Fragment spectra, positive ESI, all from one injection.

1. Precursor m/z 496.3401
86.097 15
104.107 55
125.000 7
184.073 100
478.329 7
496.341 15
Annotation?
LPC 16:0, C24H50NO7P, [M+H]+; lysophosphatidylcholine by its class-specific fragments. Elutes at 10.2 min.

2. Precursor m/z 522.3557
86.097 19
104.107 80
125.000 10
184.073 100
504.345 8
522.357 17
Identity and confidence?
Fragments are those of a lysophosphatidylcholine. Mass fits LPC 18:1, C26H52NO7P, as [M+H]+. Elutes at 10.4 min.

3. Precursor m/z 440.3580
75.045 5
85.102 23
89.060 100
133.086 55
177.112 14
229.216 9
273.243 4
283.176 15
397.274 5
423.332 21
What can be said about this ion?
Likely formula C22H46O7 ([M+NH4]+, ion C22H50NO7+). Likely class: Organooxygen compounds. Elutes at 10.3 min.
Structure candidates for C22H46O7 [M+NH4]+, most likely first: CCCCCCCCCCOCCOCCOCCOCCOCCOCCO 0.44; CC(C)CCCCCCCOCCOCCOCCOCCOCCOCCO 0.05; other 0.51

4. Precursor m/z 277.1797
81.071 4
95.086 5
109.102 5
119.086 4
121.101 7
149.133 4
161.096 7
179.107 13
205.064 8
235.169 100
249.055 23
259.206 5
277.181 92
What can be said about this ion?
The ion is C17H25O3+. Elutes at 10.4 min.

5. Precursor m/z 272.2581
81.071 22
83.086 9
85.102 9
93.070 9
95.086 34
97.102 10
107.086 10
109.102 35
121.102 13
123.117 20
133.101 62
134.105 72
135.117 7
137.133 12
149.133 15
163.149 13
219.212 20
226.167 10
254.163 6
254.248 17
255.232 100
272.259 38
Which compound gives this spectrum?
The ion is C16H34NO2+. Elutes at 10.5 min.

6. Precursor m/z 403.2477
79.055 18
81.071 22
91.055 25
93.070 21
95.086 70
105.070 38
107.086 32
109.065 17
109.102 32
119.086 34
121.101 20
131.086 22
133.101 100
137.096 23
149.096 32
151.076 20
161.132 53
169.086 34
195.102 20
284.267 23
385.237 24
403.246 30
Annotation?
The ion is C24H35O5+. Elutes at 10.5 min.

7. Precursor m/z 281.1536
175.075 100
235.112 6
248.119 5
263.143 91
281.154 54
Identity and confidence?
The ion is C19H21O2+. Elutes at 10.3 min.

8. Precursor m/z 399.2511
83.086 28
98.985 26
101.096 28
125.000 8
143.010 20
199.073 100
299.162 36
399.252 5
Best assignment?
[M+H]+, C18H39O7P, CCCCOCCOP(=O)(OCCOCCCC)OCCOCCCC, Tri(butoxyethyl)phosphate [level 2]. Elutes at 10.4 min.

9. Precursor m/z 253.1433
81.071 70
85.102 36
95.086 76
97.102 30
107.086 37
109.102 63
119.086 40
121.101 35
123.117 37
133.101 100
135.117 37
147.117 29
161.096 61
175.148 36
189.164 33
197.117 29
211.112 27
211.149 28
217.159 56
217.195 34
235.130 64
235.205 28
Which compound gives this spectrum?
Likely formula C14H20O4 ([M+H]+, ion C14H21O4+). Elutes at 10.3 min.

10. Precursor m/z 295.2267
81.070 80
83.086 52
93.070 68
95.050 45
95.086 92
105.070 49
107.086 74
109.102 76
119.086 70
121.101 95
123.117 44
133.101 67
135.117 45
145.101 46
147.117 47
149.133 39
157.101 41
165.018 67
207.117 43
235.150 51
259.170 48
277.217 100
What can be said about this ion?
The ion is C18H31O3+. Elutes at 10.3 min.

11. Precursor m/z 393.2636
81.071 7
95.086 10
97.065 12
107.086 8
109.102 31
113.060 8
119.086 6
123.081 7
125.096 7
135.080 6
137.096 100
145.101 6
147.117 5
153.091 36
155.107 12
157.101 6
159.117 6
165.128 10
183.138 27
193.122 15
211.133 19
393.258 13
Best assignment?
The ion is C23H37O5+. Elutes at 10.2 min.

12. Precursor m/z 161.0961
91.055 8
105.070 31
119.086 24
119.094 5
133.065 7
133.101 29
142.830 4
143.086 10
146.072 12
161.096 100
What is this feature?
The ion is C11H13O+. Elutes at 10.4 min.

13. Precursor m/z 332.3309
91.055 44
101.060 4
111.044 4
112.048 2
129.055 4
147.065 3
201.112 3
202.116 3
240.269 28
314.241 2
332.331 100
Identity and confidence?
Benzyl-dimethyl-tetradecylammonium, CCCCCCCCCCCCCC[N+](C)(C)Cc1ccccc1 or a close isomer (C23H42N, [M]+). Elutes at 10.4 min.
Structure candidates for C23H42N [M]+, most likely first: Benzyl-dimethyl-tetradecylammonium, CCCCCCCCCCCCCC[N+](C)(C)Cc1ccccc1 0.96; other 0.04

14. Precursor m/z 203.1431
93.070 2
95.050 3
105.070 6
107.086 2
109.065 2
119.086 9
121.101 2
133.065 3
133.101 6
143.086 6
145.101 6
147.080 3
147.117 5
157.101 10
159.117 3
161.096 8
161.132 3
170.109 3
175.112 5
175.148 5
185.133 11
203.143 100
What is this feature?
The ion is C14H19O+. Elutes at 10.2 min.

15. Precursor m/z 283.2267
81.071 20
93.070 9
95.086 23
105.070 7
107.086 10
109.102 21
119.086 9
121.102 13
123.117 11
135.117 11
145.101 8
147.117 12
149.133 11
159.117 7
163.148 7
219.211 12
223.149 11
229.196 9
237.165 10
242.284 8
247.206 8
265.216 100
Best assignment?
Level 3: related to FA 18:2;O, with -CH2 (-14.0157 Da). So [M+H]+ of C17H30O3. The formula is firmer than the structure. Elutes at 10.2 min.

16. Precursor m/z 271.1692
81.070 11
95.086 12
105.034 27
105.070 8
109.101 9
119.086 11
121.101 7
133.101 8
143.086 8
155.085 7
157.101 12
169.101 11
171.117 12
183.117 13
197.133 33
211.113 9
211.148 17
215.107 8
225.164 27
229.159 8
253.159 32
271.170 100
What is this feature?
The ion is C18H23O2+. Elutes at 10.2 min.

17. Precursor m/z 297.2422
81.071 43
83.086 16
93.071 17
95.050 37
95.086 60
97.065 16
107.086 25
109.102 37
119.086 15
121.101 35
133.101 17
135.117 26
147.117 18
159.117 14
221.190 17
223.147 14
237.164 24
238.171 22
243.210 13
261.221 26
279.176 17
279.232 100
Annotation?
The ion is C18H33O3+. Elutes at 10.5 min.

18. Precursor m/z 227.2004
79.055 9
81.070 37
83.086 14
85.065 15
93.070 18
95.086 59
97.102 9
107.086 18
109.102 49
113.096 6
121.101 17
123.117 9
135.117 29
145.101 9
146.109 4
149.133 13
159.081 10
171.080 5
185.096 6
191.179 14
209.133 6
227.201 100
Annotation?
The ion is C14H27O2+. Elutes at 10.0 min.

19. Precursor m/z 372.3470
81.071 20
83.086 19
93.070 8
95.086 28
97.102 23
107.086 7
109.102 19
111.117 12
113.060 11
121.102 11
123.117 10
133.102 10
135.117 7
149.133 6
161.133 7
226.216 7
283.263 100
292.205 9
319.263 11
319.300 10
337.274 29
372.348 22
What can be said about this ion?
The ion is C22H46NO3+. Elutes at 10.5 min.

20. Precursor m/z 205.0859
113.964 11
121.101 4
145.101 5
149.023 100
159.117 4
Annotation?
The ion is C12H13O3+. Elutes at 10.5 min.

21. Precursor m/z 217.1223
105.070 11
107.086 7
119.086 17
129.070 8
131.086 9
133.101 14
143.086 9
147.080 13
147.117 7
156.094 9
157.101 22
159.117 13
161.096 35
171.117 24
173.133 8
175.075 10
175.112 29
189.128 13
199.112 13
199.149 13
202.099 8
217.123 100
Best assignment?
The ion is C14H17O2+. Elutes at 10.1 min.

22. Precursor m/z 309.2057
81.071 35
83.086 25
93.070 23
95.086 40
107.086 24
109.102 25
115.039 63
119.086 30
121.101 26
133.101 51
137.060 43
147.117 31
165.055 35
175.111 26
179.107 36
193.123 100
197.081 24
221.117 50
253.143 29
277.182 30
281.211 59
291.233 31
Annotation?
The ion is C18H29O4+. Elutes at 10.6 min.

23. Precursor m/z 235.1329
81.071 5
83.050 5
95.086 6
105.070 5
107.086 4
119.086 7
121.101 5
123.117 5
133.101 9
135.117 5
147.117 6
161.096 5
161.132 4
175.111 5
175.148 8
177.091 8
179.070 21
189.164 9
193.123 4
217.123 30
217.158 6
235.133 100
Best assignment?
The ion is C14H19O3+. Elutes at 10.1 min.

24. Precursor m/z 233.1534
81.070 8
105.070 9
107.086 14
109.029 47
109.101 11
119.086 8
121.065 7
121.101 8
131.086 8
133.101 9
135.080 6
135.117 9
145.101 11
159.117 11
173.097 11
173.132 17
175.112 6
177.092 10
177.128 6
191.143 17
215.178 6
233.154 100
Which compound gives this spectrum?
The ion is C15H21O2+. Elutes at 10.5 min.

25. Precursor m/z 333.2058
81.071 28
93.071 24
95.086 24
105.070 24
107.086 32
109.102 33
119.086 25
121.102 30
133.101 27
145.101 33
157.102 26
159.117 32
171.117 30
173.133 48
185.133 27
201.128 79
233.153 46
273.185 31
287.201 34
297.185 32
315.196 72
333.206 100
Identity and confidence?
The ion is C20H29O4+. Elutes at 10.1 min.

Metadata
Source given for the study: environmental samples
MS platform: Q Exactive
Study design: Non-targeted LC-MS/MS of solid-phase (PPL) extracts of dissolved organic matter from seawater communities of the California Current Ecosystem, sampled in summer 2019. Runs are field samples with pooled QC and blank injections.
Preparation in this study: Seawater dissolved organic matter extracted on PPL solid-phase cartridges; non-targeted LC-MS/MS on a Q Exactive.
Extract: PPL solid-phase extraction
Setting: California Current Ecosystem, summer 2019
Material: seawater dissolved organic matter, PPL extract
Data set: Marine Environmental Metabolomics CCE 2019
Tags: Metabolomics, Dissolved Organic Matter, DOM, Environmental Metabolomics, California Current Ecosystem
